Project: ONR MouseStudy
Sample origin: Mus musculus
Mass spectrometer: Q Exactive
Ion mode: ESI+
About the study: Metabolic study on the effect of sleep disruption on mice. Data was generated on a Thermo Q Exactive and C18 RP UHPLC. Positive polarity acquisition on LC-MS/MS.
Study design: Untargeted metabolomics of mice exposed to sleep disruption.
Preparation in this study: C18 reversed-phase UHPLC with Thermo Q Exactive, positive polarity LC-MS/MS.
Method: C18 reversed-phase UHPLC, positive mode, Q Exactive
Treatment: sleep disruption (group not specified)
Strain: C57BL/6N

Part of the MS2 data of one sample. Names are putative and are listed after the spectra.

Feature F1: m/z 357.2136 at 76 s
mz[116.0707]=100 = C5H10NO2+
mz[84.0809]=60 = C5H10N+
mz[70.0655]=52 = C4H8N+
mz[86.0966]=50 = C5H12N+
mz[214.1552]=50 = C10H20N3O2+
mz[196.1447]=47 = C10H18N3O+
mz[197.1287]=35 = C10H17N2O2+
mz[72.0812]=30 = C4H10N+
mz[129.0659]=27 = C5H9N2O2+
mz[242.1508]=23 = C11H20N3O3+
mz[156.0773]=23 = C6H10N3O2+
mz[173.0923]=20 = C7H13N2O3+
mz[114.0661]=19 = C4H8N3O+
mz[224.1390]=19 = C11H18N3O2+
Feature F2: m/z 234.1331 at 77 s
mz[74.0603]=100 = C3H8NO+
mz[86.0966]=46 = C5H12N+
mz[90.0550]=42 = C3H8NO2+
mz[132.1021]=37 = C6H14NO2+
mz[84.0810]=32 = C5H10N+
mz[217.0977]=26
mz[81.0699]=22 = C6H9+
mz[70.0655]=20 = C4H8N+
mz[84.9599]=20
mz[187.1439]=17
mz[198.1129]=13 = C10H16NO3+ (2 H2O lost)
mz[211.0145]=13
mz[123.1167]=12 = C9H15+
mz[88.0216]=12
Feature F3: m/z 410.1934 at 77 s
mz[72.0811]=100 = C4H10N+
mz[201.1238]=51 = C9H17N2O3+
mz[84.0808]=49 = C5H10N+
mz[229.1180]=36 = C10H17N2O4+
mz[70.0654]=24 = C4H8N+
mz[86.0965]=22 = C5H12N+
mz[393.2383]=21
mz[102.0550]=19 = C4H8NO2+
mz[182.0818]=19 = C9H12NO3+
mz[120.0807]=19 = C8H10N+
mz[136.0753]=17 = C8H10NO+
mz[84.0446]=14 = C4H6NO+
mz[247.1319]=7 = C15H19O3+
mz[165.0549]=7 = C9H9O3+
Feature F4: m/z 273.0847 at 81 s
mz[273.0843]=100 = precursor
mz[100.0758]=44 = C5H10NO+
mz[84.0810]=28 = C5H10N+
mz[70.0655]=24 = C4H8N+
mz[86.0966]=17
mz[72.0812]=14 = C4H10N+
mz[142.1228]=12
mz[116.0711]=11 = C5H10NO2+
mz[128.0704]=9 = C6H10NO2+
mz[232.9280]=8
mz[213.1229]=8
mz[156.1381]=8
mz[129.1022]=7
mz[157.0496]=7 = C7H9O4+
Feature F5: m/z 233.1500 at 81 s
mz[74.0603]=100 = C3H8NO+
mz[86.0966]=29 = C5H12N+
mz[132.1021]=28 = C6H14NO2+
mz[187.1447]=15 = C9H19N2O2+ (CH2O2 lost)
mz[84.0809]=15 = C5H10N+
mz[70.0654]=11 = C4H8N+
mz[81.0700]=11 = C6H9+
mz[233.1507]=11 = precursor
mz[56.0500]=11 = C3H6N+
mz[197.0810]=10
mz[129.0549]=9 = C6H9O3+
mz[114.0664]=9
mz[188.0714]=8
mz[84.9600]=8
Feature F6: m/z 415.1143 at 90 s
mz[208.0607]=100 = C10H10NO4+
mz[162.0552]=74 = C9H8NO2+
mz[209.0641]=12
mz[163.0587]=7
mz[70.0655]=5 = C4H8N+
mz[84.0810]=5 = C5H10N+
mz[86.0966]=4
mz[116.0707]=3
mz[114.0662]=3
mz[110.0714]=2
mz[72.0812]=2
Feature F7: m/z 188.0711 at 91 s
mz[170.0602]=100 = C11H8NO+ (H2O lost)
mz[188.0709]=41 = precursor
mz[142.0653]=22 = C10H8N+ (CH2O2 lost)
mz[123.0805]=19
mz[84.0809]=18
mz[163.9404]=16
mz[69.0338]=15 = C4H5O+
mz[171.0641]=14
mz[146.0601]=14 = C9H8NO+ (C2H2O lost)
mz[88.0217]=14
mz[86.0966]=14
mz[55.9350]=13
mz[128.0706]=11
mz[84.0446]=10 = C4H6NO+
Feature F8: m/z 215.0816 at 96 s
mz[169.0761]=100 = C11H9N2+ (CH2O2 lost)
mz[215.0818]=90 = precursor
mz[170.0798]=14
mz[84.0809]=8
mz[86.0965]=7
mz[197.0696]=3
mz[72.0811]=3
mz[70.0655]=3
mz[198.0575]=3
mz[129.1022]=3
Feature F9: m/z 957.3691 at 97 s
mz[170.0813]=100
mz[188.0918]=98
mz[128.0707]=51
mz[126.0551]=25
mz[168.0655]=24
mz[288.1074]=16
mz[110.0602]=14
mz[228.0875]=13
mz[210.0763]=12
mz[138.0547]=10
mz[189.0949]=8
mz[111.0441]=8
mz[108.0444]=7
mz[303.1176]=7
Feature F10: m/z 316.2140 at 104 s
mz[102.0915]=100 = C5H12NO+
mz[316.2122]=42 = precursor
mz[86.0966]=25 = C5H12N+
mz[123.1169]=22 = C9H15+
mz[84.0810]=15 = C5H10N+
mz[299.1020]=14
mz[116.0706]=12 = C5H10NO2+
mz[72.0811]=11 = C4H10N+
mz[70.0655]=10 = C4H8N+
mz[81.0701]=6 = C6H9+
mz[103.0948]=6
mz[62.0605]=5 = C2H8NO+
mz[173.1286]=5
mz[195.0915]=5
Feature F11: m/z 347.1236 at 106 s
mz[347.1242]=100 = precursor
mz[329.1132]=93 = C17H17N2O5+ (H2O lost)
mz[311.1025]=52 = C17H15N2O4+ (2 H2O lost)
mz[301.1179]=37 = C16H17N2O4+ (CH2O2 lost)
mz[293.0918]=34 = C17H13N2O3+ (3 H2O lost)
mz[211.0868]=32 = C13H11N2O+
mz[239.0817]=30 = C14H11N2O2+
mz[86.0966]=20 = C5H12N+
mz[330.1165]=20
mz[72.0811]=19 = C4H10N+
mz[84.0810]=17 = C5H10N+
mz[283.1081]=14 = C16H15N2O3+ (CH2O2 + H2O lost)
mz[70.0655]=12 = C4H8N+
mz[312.1054]=12
Feature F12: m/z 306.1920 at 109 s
mz[306.1906]=100 = precursor
mz[246.1701]=73 = C12H24NO4+ (C2H4O2 lost)
mz[228.1597]=61 = C12H22NO3+ (C2H6O3 lost)
mz[210.1494]=26 = C12H20NO2+ (C2H8O4 lost)
mz[252.1595]=24 = C14H22NO3+ (3 H2O lost)
mz[84.0810]=22 = C5H10N+
mz[132.0656]=18 = C5H10NO3+
mz[270.1698]=15 = C14H24NO4+ (2 H2O lost)
mz[70.0655]=15 = C4H8N+
mz[144.0656]=13 = C6H10NO3+
mz[62.0606]=12 = C2H8NO+
mz[247.1733]=12
mz[288.1801]=12 = C14H26NO5+ (H2O lost)
mz[86.0966]=11 = C5H12N+

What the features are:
F1 (357.2136): Likely formula C16H28N4O5 ([M+H]+, ion C16H29N4O5+). Likely class: Carboxylic acids and derivatives.
Candidates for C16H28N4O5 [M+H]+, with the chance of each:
0.14 Gln-Ile-Pro, CCC(C)C(NC(=O)C(N)CCC(N)=O)C(=O)N1CCCC1C(=O)O
0.08 Gln-Leu-Pro, CC(C)CC(NC(=O)C(N)CCC(N)=O)C(=O)N1CCCC1C(=O)O
0.78 other
F2 (234.1331): Likely formula C10H19NO5 ([M+H]+, ion C10H20NO5+). Estimated probability 0.93.
Candidates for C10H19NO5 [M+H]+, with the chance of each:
0.36 CC(O)C(C)(C)C(O)C(=O)NCCC(=O)O
0.64 other
F3 (410.1934): Likely formula C19H27N3O7 ([M+H]+, ion C19H28N3O7+). Likely class: Polypeptides.
Candidates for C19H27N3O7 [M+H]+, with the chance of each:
0.48 Val-Glu-Tyr, CC(C)C(N)C(=O)NC(CCC(=O)O)C(=O)NC(Cc1ccc(O)cc1)C(=O)O
0.08 Glu-Val-Tyr, CC(C)C(NC(=O)C(N)CCC(=O)O)C(=O)NC(Cc1ccc(O)cc1)C(=O)O
0.44 other
F4 (273.0847): Ion formula C12H14N2NaO4+; adduct and structure open. This ion alone may not settle the call. Estimated probability 0.94.
F5 (233.1500): Likely formula C10H20N2O4 ([M+H]+, ion C10H21N2O4+). Likely class: Carboxylic acids and derivatives.
F6 (415.1143): Ion formula C20H19N2O8+; adduct and structure open. Estimated probability 0.98.
F7 (188.0711): Ion formula C11H10NO2+; adduct and structure open. Estimated probability 1.00.
F8 (215.0816): Likely formula C12H10N2O2 ([M+H]+, ion C12H11N2O2+).
Candidates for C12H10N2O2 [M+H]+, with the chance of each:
0.48 4,9-dihydro-3H-pyrido[3,4-b]indole-3-carboxylic acid, O=C(O)C1Cc2c([nH]c3ccccc23)C=N1
0.52 other
F9 (957.3691): Not annotated.
F10 (316.2140): Likely formula C16H29NO5 ([M+H]+, ion C16H30NO5+). Estimated probability 0.92.
Candidates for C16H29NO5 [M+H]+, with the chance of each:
0.10 COC(=O)CCC(=O)OCCN1C(C)(C)CC(O)CC1(C)C
0.04 CC1(C)CC(OC(=O)CCCC(=O)O)CC(C)(C)N1CCO (in silico)
0.04 COC(=O)CCC(=O)OC1CC(C)(C)N(CCO)C(C)(C)C1 (in silico)
0.82 other
F11 (347.1236): Tentative composition C17H19N2O6+. Estimated probability 0.69.
Candidates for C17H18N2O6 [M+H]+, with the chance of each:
0.11 O=C(O)c1cc2c([nH]c3ccccc32)c(C(O)CC(O)C(O)CO)n1 (in silico)
0.89 other
F12 (306.1920): Likely formula C14H27NO6 ([M+H]+, ion C14H28NO6+). Estimated probability 0.95.
